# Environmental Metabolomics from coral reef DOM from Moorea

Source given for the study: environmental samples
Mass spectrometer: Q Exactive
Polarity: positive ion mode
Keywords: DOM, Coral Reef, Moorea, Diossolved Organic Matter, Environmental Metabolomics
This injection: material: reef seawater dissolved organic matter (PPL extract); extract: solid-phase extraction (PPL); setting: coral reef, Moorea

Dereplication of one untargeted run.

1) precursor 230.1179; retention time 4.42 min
79.0545[2.0]|100.0759[1.5]|107.0493[100.0] "C7H7O+ (C7H9NO lost)"|124.0759[27.1] "C7H10NO+ (C7H6O lost)"|138.1281[1.4]|142.0864[2.5]|151.0485[1.4]|170.0787[2.0]|202.0323[9.5]|213.0659[1.4]|230.1180[13.0] "C14H16NO2+ precursor"
Interpretation: Composition C14H16NO2+; not identified further.

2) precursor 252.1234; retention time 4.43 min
84.0811[4.3] "C5H10N+ (C8H8O4 lost)"|87.0443[3.8]|91.0544[3.5]|93.0701[3.8]|115.0392[18.8] "C5H7O3+ (C8H11NO lost)"|117.0912[5.1] "C6H13O2+ (C7H5NO2 lost)"|121.0650[100.0] "C8H9O+ (C5H9NO3 lost)"|138.0915[3.7]|143.0345[3.8]|174.0551[3.4]|178.1595[4.9]|192.0649[5.8]|192.1017[7.1] "C11H14NO2+ (C2H4O2 lost)"|206.1172[7.5] "C12H16NO2+ (CH2O2 lost)"|220.0640[7.3]|220.0974[57.3] "C12H14NO3+ (CH4O lost)"|220.1338[5.1]|234.0768[3.8]|234.1125[8.4] "C13H16NO3+ (H2O lost)"|234.1472[6.1]|234.1855[3.4]|252.1237[26.5] "C13H18NO4+ precursor"
Interpretation: C13H18NO4+; most likely C13H17NO4 as [M+H]+. No structure assigned. Class: Phenols.
Chance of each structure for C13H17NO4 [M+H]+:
- methyl 4-[2-(4-hydroxyphenyl)ethylamino]-4-oxobutanoate, COC(=O)CCC(=O)NCCc1ccc(O)cc1 (in silico) (16%)
- something else (84%)

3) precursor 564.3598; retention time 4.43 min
87.0443[11.0] "C4H7O2+"|89.0599[100.0] "C4H9O2+"|117.0912[1.3] "C6H13O2+"|131.0705[4.0] "C6H11O3+"|133.0861[65.8] "C6H13O3+"|175.0966[2.5] "C8H15O4+"|177.1124[18.8] "C8H17O4+"|221.1388[3.5] "C10H21O5+"|283.1752[1.3]|309.1901[1.0] "C14H29O7+"|547.3331[6.7] "C24H51O13+ (NH3 lost)"
Interpretation: [M+NH4]+ of dodecaethylene glycol (C24H50O13); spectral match. OCCOCCOCCOCCOCCOCCOCCOCCOCCOCCOCCOCCO. Compound class: Organooxygen compounds.

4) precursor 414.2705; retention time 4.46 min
84.0446[8.0]|86.0966[16.1]|87.0443[28.5] "C4H7O2+"|89.0599[21.3] "C4H9O2+"|99.0442[100.0] "C5H7O2+"|105.9781[9.2]|117.0548[16.6] "C5H9O3+"|131.0704[19.5] "C6H11O3+"|133.0861[20.4] "C6H13O3+"|175.0978[9.1] "C8H15O4+"|273.1132[9.3]|287.1288[9.5]|301.1081[10.7]|315.1234[8.9]|319.1194[11.9]|333.1342[14.8]|351.1461[8.7]|361.1295[16.7]|369.2132[19.1] "C16H33O9+ (C2H7N lost)"|379.1403[26.6]|397.1505[17.0]|414.2692[13.1] "C18H40NO9+ precursor"
Interpretation: C18H40NO9+; most likely C18H36O9 as [M+NH4]+. No structure assigned.
Chance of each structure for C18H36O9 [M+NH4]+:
- CCOCCOCCOCCOCCOCCOCCOCCC(=O)OC (16%)
- something else (84%)

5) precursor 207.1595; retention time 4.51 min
81.0702[5.4] "C6H9+ (C4H14O4 lost)"|89.0598[6.3] "C4H9O2+ (C6H14O2 lost)"|91.0542[3.2]|99.0807[5.7] "C6H11O+ (C4H12O3 lost)"|105.0699[4.7] "C8H9+ (C2H14O4 lost)"|115.0756[3.6]|117.0911[24.5] "C6H13O2+ (C4H10O2 lost)"|119.0857[6.8] "C9H11+ (CH12O4 lost)"|131.1068[100.0] "C7H15O2+ (C3H8O2 lost)"|133.0647[5.1]|133.1015[5.0]|147.0806[9.2]|147.1165[3.6]|148.0758[6.7]|161.0961[4.3]|171.0443[8.7]|175.0422[4.2]|176.0709[15.5]|189.0546[18.0]|189.0898[3.9]|190.0864[52.4]|207.1576[4.6] "C10H23O4+ precursor"
Interpretation: C10H23O4+; most likely C10H22O4 as [M+H]+. No structure assigned. Class: Organooxygen compounds.

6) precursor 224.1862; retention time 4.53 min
75.0266[2.4]|81.0701[1.1]|87.0807[2.3]|89.0235[1.1]|89.0598[1.0]|99.0804[3.4]|117.0911[15.3] "C6H13O2+ (C4H13NO2 lost)"|131.1069[100.0] "C7H15O2+ (C3H11NO2 lost)"|136.0759[1.0]|150.0916[3.2]|164.0697[2.2]|175.1333[3.0]|182.0448[1.1]|189.1489[4.9] "C10H21O3+ (H2O + NH3 lost)"|192.0658[1.4]|192.1024[1.4]|192.1391[1.2]|195.1623[1.4]|206.1162[1.7]|207.1594[31.3] "C10H23O4+ (NH3 lost)"
Interpretation: C10H26NO4+; most likely C10H22O4 as [M+NH4]+. No structure assigned. Class: Organooxygen compounds.
Chance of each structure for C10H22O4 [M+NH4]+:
- COCC(C)OCC(C)OCC(C)O (8%)
- 3-[3-(3-methoxypropoxy)propoxy]propan-1-ol, COCCCOCCCOCCCO (7%)
- 1-[1-(2-methoxypropoxy)propan-2-yloxy]propan-2-ol, COC(C)COCC(C)OCC(C)O (7%)
- 1-[2-(2-methoxypropoxy)propoxy]propan-2-ol, COC(C)COC(C)COCC(C)O (3%)
- something else (75%)

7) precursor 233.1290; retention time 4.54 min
81.0701[3.7] "C6H9+ (C7H8N2O2 lost)"|99.0443[5.1] "C5H7O2+ (C8H10N2 lost)"|121.1015[3.4]|123.0806[4.3] "C8H11O+ (C5H6N2O lost)"|132.0813[3.8] "C9H10N+ (C4H7NO2 lost)"|145.1011[3.8] "C11H13+ (C2H4N2O2 lost)"|159.0921[77.8] "C10H11N2+ (C3H6O2 lost)"|159.1175[3.4]|160.0760[85.9] "C10H10NO+ (C3H7NO lost)"|165.0914[4.6] "C10H13O2+ (C3H4N2 lost)"|173.0716[5.2] "C10H9N2O+ (C3H8O lost)"|173.0941[4.0]|173.1090[4.2]|177.1027[43.1] "C10H13N2O+ (C3H4O lost)"|187.1122[3.5]|188.1069[6.0] "C12H14NO+ (CH3NO lost)"|201.0663[17.8]|201.1026[5.7] "C12H13N2O+ (CH4O lost)"|205.0524[3.6]|215.1192[15.6] "C13H15N2O+ (H2O lost)"|216.0456[16.4]|233.1295[100.0] "C13H17N2O2+ precursor"
Interpretation: C13H17N2O2+; most likely C13H16N2O2 as [M+H]+. No structure assigned. Class: Indoles and derivatives.
Chance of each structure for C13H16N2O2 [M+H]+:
- C3:0 Serotonin, CCC(=O)NCCc1c[nH]c2ccc(O)cc12 (in silico) (10%)
- something else (90%)

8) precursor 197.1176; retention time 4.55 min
81.0701[3.6] "C6H9+ (C5H8O3 lost)"|91.0543[5.1] "C7H7+ (C4H10O3 lost)"|93.0700[11.6] "C7H9+ (C4H8O3 lost)"|95.0492[3.7] "C6H7O+ (C5H10O2 lost)"|105.0700[8.6] "C8H9+ (C3H8O3 lost)"|107.0856[38.6] "C8H11+ (C3H6O3 lost)"|109.0649[4.1] "C7H9O+ (C4H8O2 lost)"|109.1013[3.9] "C8H13+ (C3H4O3 lost)"|119.0856[5.3] "C9H11+ (C2H6O3 lost)"|121.0649[4.4] "C8H9O+ (C3H8O2 lost)"|133.1013[39.8] "C10H13+ (CH2O2 + H2O lost)"|135.1169[53.4] "C10H15+ (CH2O3 lost)"|137.0599[18.9] "C8H9O2+ (C3H8O lost)"|137.0961[5.1] "C9H13O+ (C2H4O2 lost)"|140.0343[14.8]|141.0379[26.3]|151.1119[5.7] "C10H15O+ (CH2O2 lost)"|161.0963[32.2] "C11H13O+ (2 H2O lost)"|179.1068[100.0] "C11H15O2+ (H2O lost)"|182.0450[2.9]|183.0485[20.2]|197.1173[72.5] "C11H17O3+ precursor"
Interpretation: [M+H]+ of Loliolide (C11H16O3); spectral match. CC1(C)CC(O)CC2(C)OC(=O)C=C12. Compound class: Benzofurans.

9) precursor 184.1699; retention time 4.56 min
81.0702[16.8] "C6H9+ (C5H13NO lost)"|82.0655[1.8] "C5H8N+ (C6H14O lost)"|83.0858[8.3] "C6H11+ (C5H11NO lost)"|84.0807[1.7] "C5H10N+ (C6H12O lost)"|86.0967[2.0] "C5H12N+ (C6H10O lost)"|93.0700[2.3] "C7H9+ (C4H13NO lost)"|95.0857[17.4] "C7H11+ (C4H11NO lost)"|97.1014[5.0] "C7H13+ (C4H9NO lost)"|110.0601[2.1]|110.0967[2.6] "C7H12N+ (C4H10O lost)"|124.0758[3.9]|132.0624[2.0]|137.1327[21.6] "C10H17+ (CH5NO lost)"|138.0912[2.2]|141.0670[1.7]|142.0503[3.1]|152.0703[2.1]|155.1433[6.8] "C10H19O+ (CH3N lost)"|156.1024[3.8]|166.1229[2.4]|166.1594[16.6] "C11H20N+ (H2O lost)"|184.1699[100.0] "C11H22NO+ precursor"
Interpretation: Composition C11H22NO+; not identified further.

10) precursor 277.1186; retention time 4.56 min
111.0442[1.9]|120.0814[1.9]|132.0448[2.3]|132.0809[5.6] "C9H10N+ (C5H7NO4 lost)"|136.1122[2.6]|143.0860[1.8]|145.1015[1.8]|157.1007[2.1]|159.0920[19.0] "C10H11N2+ (C4H6O4 lost)"|160.0760[79.8] "C10H10NO+ (C4H7NO3 lost)"|171.0794[2.0]|171.1164[2.0]|175.0872[6.5] "C10H11N2O+ (C4H6O3 lost)"|177.1027[12.1] "C10H13N2O+ (C4H4O3 lost)"|203.0818[100.0] "C11H11N2O2+ (C3H6O2 lost)"|217.0988[1.9]|217.1229[1.9]|227.0821[11.8] "C13H11N2O2+ (CH6O2 lost)"|245.0929[19.6] "C13H13N2O3+ (CH4O lost)"|259.1078[14.7] "C14H15N2O3+ (H2O lost)"|259.1432[4.1]|277.1180[29.3] "C14H17N2O4+ precursor"
Interpretation: C14H17N2O4+; most likely C14H16N2O4 as [M+H]+. No structure assigned. Class: Indoles and derivatives.
Chance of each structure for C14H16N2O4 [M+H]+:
- COC(=O)CC(=O)NCCc1c[nH]c2ccc(O)cc12 (in silico) (15%)
- Bufobutanoic Acid, O=C(O)CCC(=O)NCCc1c[nH]c2ccc(O)cc12 (4%)
- something else (81%)

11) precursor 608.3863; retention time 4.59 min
87.0443[13.4] "C4H7O2+"|89.0599[100.0] "C4H9O2+"|117.0912[1.9] "C6H13O2+"|131.0705[4.4]|133.0862[67.5] "C6H13O3+"|175.0968[2.8]|177.1125[19.2] "C8H17O4+"|221.1391[3.4] "C10H21O5+"|283.1754[1.2]|309.1912[1.2] "C14H29O7+"|447.3482[1.1]|591.3604[5.0]
Interpretation: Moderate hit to HO-PEG13-OH, OCCOCCOCCOCCOCCOCCOCCOCCOCCOCCOCCOCCOCCO; C26H54O14 as [M+NH4]+. The formula is firmer than the structure.

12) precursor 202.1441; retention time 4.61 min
79.0544[1.3]|81.0702[2.0]|93.0700[2.2]|95.0857[2.4]|105.0700[2.9]|107.0857[30.5] "C8H11+ (C2H9NO3 lost)"|109.0649[8.4] "C7H9O+ (C3H11NO2 lost)"|111.0441[1.7]|121.1014[13.9] "C9H13+ (CH7NO3 lost)"|125.0962[1.2]|131.0857[2.6]|139.1120[5.4] "C9H15O+ (CH5NO2 lost)"|142.0324[1.9]|149.0964[36.8] "C10H13O+ (2 H2O + NH3 lost)"|161.0713[1.2]|167.1070[100.0] "C10H15O2+ (H2O + NH3 lost)"|185.1175[11.8] "C10H17O3+ (NH3 lost)"|202.1440[1.3] "C10H20NO3+ precursor"
Interpretation: C10H20NO3+; most likely C10H16O3 as [M+NH4]+. No structure assigned. Class: Lactones.
Chance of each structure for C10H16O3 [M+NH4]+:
- CC(=O)CCCCC1CCC(=O)O1 (in silico) (17%)
- CC(=O)CCC1CC(=O)OC1(C)C (3%)
- 6,6-dimethyl-5-(2-oxopropyl)oxan-2-one, CC(=O)CC1CCC(=O)OC1(C)C (3%)
- something else (77%)

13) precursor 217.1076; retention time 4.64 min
83.0494[18.0] "C5H7O+ (C5H10O4 lost)"|83.0859[3.1]|85.0650[3.8]|89.0235[2.9]|89.0599[11.1] "C4H9O2+ (C6H8O3 lost)"|93.0702[2.8]|101.0599[16.6] "C5H9O2+ (C5H8O3 lost)"|107.0494[3.0]|111.0442[65.2] "C6H7O2+ (C4H10O3 lost)"|111.0805[2.7]|113.0600[2.8]|121.0650[4.5] "C8H9O+ (C2H8O4 lost)"|125.0600[3.1]|127.0756[6.2] "C7H11O2+ (C3H6O3 lost)"|129.0548[23.6] "C6H9O3+ (C4H8O2 lost)"|139.0755[2.9]|149.0601[4.8] "C9H9O2+ (CH8O3 lost)"|155.0705[100.0] "C8H11O3+ (C2H6O2 lost)"|167.0705[2.7]|173.0812[96.6] "C8H13O4+ (C2H4O lost)"|199.0966[11.3] "C10H15O4+ (H2O lost)"|217.1075[71.6] "C10H17O5+ precursor"
Interpretation: Composition C10H17O5+; not identified further.

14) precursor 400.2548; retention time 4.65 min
83.0494[1.9]|85.0286[3.6]|86.0966[1.2]|87.0443[4.0] "C4H7O2+"|89.0599[30.1] "C4H9O2+"|99.0441[1.4]|101.0599[3.9]|117.0548[100.0] "C5H9O3+"|127.0755[17.5] "C7H11O2+"|129.0548[6.5] "C6H9O3+"|133.0861[17.5] "C6H13O3+"|161.0812[9.9] "C7H13O4+"|177.1125[9.3] "C8H17O4+"|249.1336[2.1]|283.1753[1.2]|319.1174[1.3]|337.1276[1.2]|347.1491[1.2]|365.1206[2.0]|365.1612[1.4]|365.2176[9.1] "C17H33O8+ (H2O + NH3 lost)"|383.1333[1.3]
Interpretation: C17H38NO9+; most likely C17H34O9 as [M+NH4]+. No structure assigned.
Chance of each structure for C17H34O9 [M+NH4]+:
- CCOC(=O)CCOCCOCCOCCOCCOCCOCCO (19%)
- CCOCCOCCOCCOCCOCCOCCOCC(=O)OC (5%)
- something else (76%)

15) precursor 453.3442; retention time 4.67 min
83.0858[2.2] "C6H11+"|100.1122[25.7] "C6H14N+"|111.0443[2.0] "C6H7O2+"|127.0868[1.7] "C6H11N2O+"|128.0708[2.6] "C6H10NO2+"|139.0868[3.1] "C7H11N2O+"|140.0708[1.3]|182.1542[8.4] "C11H20NO+"|192.1383[0.9]|209.1652[28.1] "C12H21N2O+"|210.1491[23.3] "C12H20NO2+"|226.1918[10.1] "C12H24N3O+"|227.1756[1.6] "C12H23N2O2+"|228.1595[2.0] "C12H22NO3+"|308.2696[1.2]|326.2803[4.9] "C18H36N3O2+ (C6H9NO2 lost)"|335.2445[1.4]|336.2284[9.2] "C18H30N3O3+ (C6H15NO lost)"|343.3081[0.8]|417.3242[1.5] "C24H41N4O2+ (2 H2O lost)"|435.3336[34.8] "C24H43N4O3+ (H2O lost)"|453.3442[100.0] "C24H45N4O4+ precursor"
Interpretation: Composition C24H45N4O4+; not identified further. Class: Lactams.

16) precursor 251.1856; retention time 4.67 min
81.0702[8.4] "C6H9+ (C6H18O5 lost)"|91.0543[11.1] "C7H7+ (C5H20O5 lost)"|93.0701[10.3] "C7H9+ (C5H18O5 lost)"|99.0807[9.7] "C6H11O+ (C6H16O4 lost)"|105.0701[14.8] "C8H9+ (C4H18O5 lost)"|117.0912[100.0] "C6H13O2+ (C6H14O3 lost)"|119.0857[12.8] "C9H11+ (C3H16O5 lost)"|131.0858[8.5] "C10H11+ (C2H16O5 lost)"|133.1015[8.1] "C10H13+ (C2H14O5 lost)"|135.0806[7.9] "C9H11O+ (C3H16O4 lost)"|145.1014[10.9]|147.0807[12.8]|149.0962[8.3] "C10H13O+ (C2H14O4 lost)"|163.0757[8.9]|165.0913[7.7]|175.1333[11.3] "C9H19O3+ (C3H8O2 lost)"|177.0905[8.8]|189.1277[10.3]|191.0693[10.4]|201.0182[8.7]|233.1156[10.0]|251.1816[36.6]
Interpretation: C12H27O5+; most likely C12H26O5 as [M+H]+. No structure assigned. Class: Organooxygen compounds.

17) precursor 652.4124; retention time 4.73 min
87.0443[14.3] "C4H7O2+"|89.0599[100.0] "C4H9O2+"|117.0911[1.8] "C6H13O2+"|131.0705[5.1] "C6H11O3+"|133.0861[63.9] "C6H13O3+"|175.0968[2.6] "C8H15O4+"|177.1125[18.4] "C8H17O4+"|221.1389[2.9] "C10H21O5+"|635.3865[3.3] "C28H59O15+ (NH3 lost)"
Interpretation: C28H58O15, [M+NH4]+: HO-PEG14-OH or an isomer (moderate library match). OCCOCCOCCOCCOCCOCCOCCOCCOCCOCCOCCOCCOCCOCCO

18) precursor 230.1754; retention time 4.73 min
84.0810[2.3]|95.0857[1.6]|112.1122[30.4] "C7H14N+ (C5H10O3 lost)"|130.1228[34.7] "C7H16NO+ (C5H8O2 lost)"|174.1127[100.0] "C8H16NO3+ (C4H8 lost)"|230.1754[35.1] "C12H24NO3+ precursor"
Interpretation: Composition C12H24NO3+; not identified further. Class: Piperidines. May be an in-source fragment.

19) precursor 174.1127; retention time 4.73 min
75.0443[1.8]|84.0811[4.2] "C5H10N+ (C3H6O3 lost)"|95.0857[5.2] "C7H11+ (CH5NO3 lost)"|100.0217[3.6]|112.1123[32.3] "C7H14N+ (CH2O3 lost)"|113.0963[1.7]|114.0549[0.8]|130.1229[69.7] "C7H16NO+ (CO2 lost)"|132.0659[1.7]|132.0809[0.8]|146.0596[1.6]|174.1129[100.0] "C8H16NO3+ precursor"
Interpretation: Composition C8H16NO3+; not identified further. May be an in-source fragment.

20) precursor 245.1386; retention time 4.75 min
83.0494[22.1] "C5H7O+ (C7H14O4 lost)"|85.0286[4.2] "C4H5O2+ (C8H16O3 lost)"|85.0651[3.2]|86.0966[3.6]|95.0857[6.2] "C7H11+ (C5H10O5 lost)"|101.0599[51.7] "C5H9O2+ (C7H12O3 lost)"|107.0857[2.5]|111.0442[100.0] "C6H7O2+ (C6H14O3 lost)"|123.0806[4.2] "C8H11O+ (C4H10O4 lost)"|125.0962[2.8]|129.0548[55.7] "C6H9O3+ (C6H12O2 lost)"|135.0807[4.0] "C9H11O+ (C3H10O4 lost)"|141.0912[4.4] "C8H13O2+ (C4H8O3 lost)"|147.0654[15.7] "C6H11O4+ (C6H10O lost)"|153.0912[3.2]|169.0863[19.0] "C9H13O3+ (C3H8O2 lost)"|181.0863[5.2] "C10H13O3+ (C2H8O2 lost)"|185.0998[3.6]|187.0968[33.9] "C9H15O4+ (C3H6O lost)"|213.0946[10.2]|227.1285[3.8]|245.1391[65.5] "C12H21O5+ precursor"
Interpretation: Composition C12H21O5+; not identified further.

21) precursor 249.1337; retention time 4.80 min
83.0494[18.0] "C5H7O+ (C6H14O5 lost)"|85.0650[1.0]|89.0234[1.6]|89.0599[2.2]|97.0649[10.8] "C6H9O+ (C5H12O5 lost)"|99.0805[1.7]|101.0599[4.0] "C5H9O2+ (C6H12O4 lost)"|111.0442[100.0] "C6H7O2+ (C5H14O4 lost)"|115.0755[70.1] "C6H11O2+ (C5H10O4 lost)"|124.0759[6.9]|126.0915[8.8]|127.0754[1.6]|129.0547[48.8] "C6H9O3+ (C5H12O3 lost)"|143.0705[45.0] "C7H11O3+ (C4H10O3 lost)"|155.0705[45.4] "C8H11O3+ (C3H10O3 lost)"|161.0811[51.5] "C7H13O4+ (C4H8O2 lost)"|173.0811[34.9] "C8H13O4+ (C3H8O2 lost)"|175.1116[1.1]|187.0967[45.0] "C9H15O4+ (C2H6O2 lost)"|199.0966[5.6] "C10H15O4+ (CH6O2 lost)"|217.1080[45.3] "C10H17O5+ (CH4O lost)"
Interpretation: C11H21O6+; most likely C11H20O6 as [M+H]+. No structure assigned.
Chance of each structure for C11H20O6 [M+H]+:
- 6-O-[2-(2-hydroxyethoxy)ethyl] 1-O-methyl hexanedioate, COC(=O)CCCCC(=O)OCCOCCO (in silico) (13%)
- O=C(O)CCCCCC(=O)OCCOCCO (in silico) (4%)
- something else (83%)

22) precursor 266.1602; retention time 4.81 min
83.0493[10.1] "C5H7O+ (C6H17NO5 lost)"|97.0649[7.4] "C6H9O+ (C5H15NO5 lost)"|101.0598[2.8]|111.0442[79.4] "C6H7O2+ (C5H17NO4 lost)"|115.0755[51.2] "C6H11O2+ (C5H13NO4 lost)"|117.0548[7.3] "C5H9O3+ (C6H15NO3 lost)"|118.0582[4.3]|129.0548[32.3] "C6H9O3+ (C5H15NO3 lost)"|143.0705[55.4] "C7H11O3+ (C4H13NO3 lost)"|155.0705[32.9] "C8H11O3+ (C3H13NO3 lost)"|161.0811[72.2] "C7H13O4+ (C4H11NO2 lost)"|173.0812[32.0] "C8H13O4+ (C3H11NO2 lost)"|187.0968[58.4] "C9H15O4+ (C2H9NO2 lost)"|188.1070[5.8]|199.0965[6.3] "C10H15O4+ (CH9NO2 lost)"|202.1226[3.3]|206.0809[2.8]|217.1075[100.0] "C10H17O5+ (CH7NO lost)"|234.0768[2.5]|234.1124[4.6]|248.1280[7.0]|249.1337[15.1] "C11H21O6+ (NH3 lost)"
Interpretation: C11H24NO6+; most likely C11H20O6 as [M+NH4]+. No structure assigned.
Chance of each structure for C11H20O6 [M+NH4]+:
- 6-O-[2-(2-hydroxyethoxy)ethyl] 1-O-methyl hexanedioate, COC(=O)CCCCC(=O)OCCOCCO (in silico) (15%)
- O=C(O)CCCCCC(=O)OCCOCCO (in silico) (3%)
- something else (82%)

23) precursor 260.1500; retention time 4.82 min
82.0654[7.8] "C5H8N+ (C7H14O5 lost)"|86.0966[10.3] "C5H12N+ (C7H10O5 lost)"|100.0758[87.4] "C5H10NO+ (C7H12O4 lost)"|101.0598[33.2] "C5H9O2+ (C7H13NO3 lost)"|114.0551[9.7] "C5H8NO2+ (C7H14O3 lost)"|115.0755[27.8] "C6H11O2+ (C6H11NO3 lost)"|129.0547[30.7] "C6H9O3+ (C6H13NO2 lost)"|132.1021[8.2] "C6H14NO2+ (C6H8O3 lost)"|140.0166[7.8]|144.0810[5.7] "C10H10N+ (C2H12O5 lost)"|152.1067[6.0] "C9H14NO+ (C3H8O4 lost)"|154.0865[15.3] "C8H12NO2+ (C4H10O3 lost)"|168.0742[6.1]|168.1021[24.4] "C9H14NO2+ (C3H8O3 lost)"|168.1385[10.6] "C10H18NO+ (C2H4O4 lost)"|196.0971[100.0] "C10H14NO3+ (C2H8O2 lost)"|200.0378[16.3]|200.1647[7.7]|210.0845[9.0]|214.1075[13.4] "C10H16NO4+ (C2H6O lost)"|228.1018[21.8]|228.1236[53.5] "C11H18NO4+ (CH4O lost)"
Interpretation: C12H22NO5+; most likely C12H21NO5 as [M+H]+. No structure assigned.

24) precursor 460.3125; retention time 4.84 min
81.0702[13.0] "C6H9+"|86.0966[6.7]|87.0443[18.5] "C4H7O2+"|89.0599[100.0] "C4H9O2+"|99.0442[4.2] "C5H7O2+"|99.0806[50.2] "C6H11O+"|107.0704[6.3] "C4H11O3+"|131.0703[4.2] "C6H11O3+"|133.0862[71.6] "C6H13O3+"|143.1070[9.6] "C8H15O2+"|177.1126[11.1] "C8H17O4+"|187.1333[20.7] "C10H19O3+"|239.1492[17.4] "C10H23O6+"|347.1140[4.8]|365.1238[5.4]|379.1381[4.1]|393.1146[4.5]|397.1514[4.0]|407.1287[5.3]|425.1385[6.4]|443.2857[43.2] "C20H43O10+ (NH3 lost)"|447.3474[6.0]
Interpretation: C20H46NO10+; most likely C20H42O10 as [M+NH4]+. No structure assigned. Class: Organooxygen compounds.

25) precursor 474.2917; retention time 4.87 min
87.0442[58.4] "C4H7O2+"|89.0598[35.3] "C4H9O2+"|99.0441[100.0] "C5H7O2+"|117.0547[14.3] "C5H9O3+"|117.0910[1.1]|131.0704[32.1] "C6H11O3+"|133.0860[24.4] "C6H13O3+"|161.0810[6.1] "C7H13O4+"|175.0967[8.7] "C8H15O4+"|177.1123[6.2] "C8H17O4+"|205.1073[2.2]|219.1229[1.5]|425.2383[1.9]|457.2648[3.8]
Interpretation: C20H44NO11+; most likely C20H40O11 as [M+NH4]+. No structure assigned.
Chance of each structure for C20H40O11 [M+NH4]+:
- COC(=O)CCOCCOCCOCCOCCOCCOCCOCCOCCO (45%)
- something else (55%)
